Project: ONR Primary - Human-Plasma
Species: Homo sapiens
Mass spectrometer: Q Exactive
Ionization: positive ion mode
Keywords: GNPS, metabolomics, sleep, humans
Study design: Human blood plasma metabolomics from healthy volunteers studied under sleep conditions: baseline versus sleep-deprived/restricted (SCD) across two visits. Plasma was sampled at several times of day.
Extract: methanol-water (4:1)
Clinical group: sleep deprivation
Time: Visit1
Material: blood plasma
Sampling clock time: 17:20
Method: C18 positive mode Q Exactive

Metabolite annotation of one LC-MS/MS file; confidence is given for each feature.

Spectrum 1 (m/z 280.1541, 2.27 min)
{"x": [60.0812,85.0285,88.0288,174.1173,221.0813,280.1542], "ab": [127,1000,32,32,57,512], "assignment": ["C3H10N+","C4H5O2+ loss of C11H17NO2","","","C12H13O4+ loss of C3H9N","C15H22NO4+ (precursor)"]}
Assignment: The ion is C15H22NO4+. Class: Fatty Acyls.

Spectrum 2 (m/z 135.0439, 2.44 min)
{"x": [51.0505,55.0183,79.0544,80.9471,91.0539,107.0491,107.0855,135.0442], "ab": [39,86,234,45,77,205,183,1000], "assignment": ["","C3H3O+ loss of C5H4O","C6H7+ loss of C2O2","","C7H7+ loss of CO2","C7H7O+ loss of CO","","C8H7O2+ (precursor)"]}
Assignment: The ion is C8H7O2+.
Ranked candidates: Phthalide, O=C1OCc2ccccc21 as [M+H]+, p=0.16; Mandelic acid, O=C(O)C(O)c1ccccc1 as [M+H-H2O]+, p=0.07; Phthalaldehyde, O=Cc1ccccc1C=O as [M+H]+, p=0.05; Isophthalaldehyde, O=Cc1cccc(C=O)c1 as [M+H]+, p=0.03; 3H-cyclopenta[c]pyran-1-one, O=C1OCC=C2C=CC=C12 as [M+H]+, p=0.03; other, p=0.66

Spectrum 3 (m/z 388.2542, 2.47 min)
{"x": [87.0440,89.0597,90.0632,133.0858,177.1121,371.2272], "ab": [47,1000,20,573,157,149], "assignment": ["C4H7O2+","C4H9O2+ (piece *CCOCCO)","","C6H13O3+ (piece *CCOCCOCCO)","C8H17O4+ (piece *CCOCCOCCOCCO)","C16H35O9+ loss of NH3"]}
Assignment: C16H34O9, seen as [M+NH4]+; assigned to Octaethylene glycol, OCCOCCOCCOCCOCCOCCOCCOCCO. Class: Organooxygen compounds.
Ranked candidates for C16H34O9 [M+NH4]+: Octaethylene glycol, OCCOCCOCCOCCOCCOCCOCCOCCO, p=0.90; other, p=0.10

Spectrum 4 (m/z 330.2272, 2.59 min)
{"x": [76.0137,76.0759,80.9477,81.0699,84.0806,98.9512,116.1068,123.1167,165.1136,220.0033,287.0530,330.2266], "ab": [39,38,40,43,62,35,1000,231,35,42,78,367], "assignment": ["","","","C6H9+","C5H10N+","","C6H14NO+","C9H15+","","","","C17H32NO5+ (precursor)"]}
Assignment: Likely formula C17H31NO5 ([M+H]+, ion C17H32NO5+). Class: Fatty Acyls.
Ranked candidates for C17H31NO5 [M+H]+: COCCN1C(C)(C)CC(OC(=O)CCCC(=O)O)CC1(C)C (in silico), p=0.09; COCCN1C(C)(C)CC(OC(=O)CCC(=O)OC)CC1(C)C (in silico), p=0.06; other, p=0.85

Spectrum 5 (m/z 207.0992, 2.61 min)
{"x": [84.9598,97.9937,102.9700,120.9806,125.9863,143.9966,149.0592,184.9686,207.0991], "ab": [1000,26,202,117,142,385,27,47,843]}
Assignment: Unassigned.
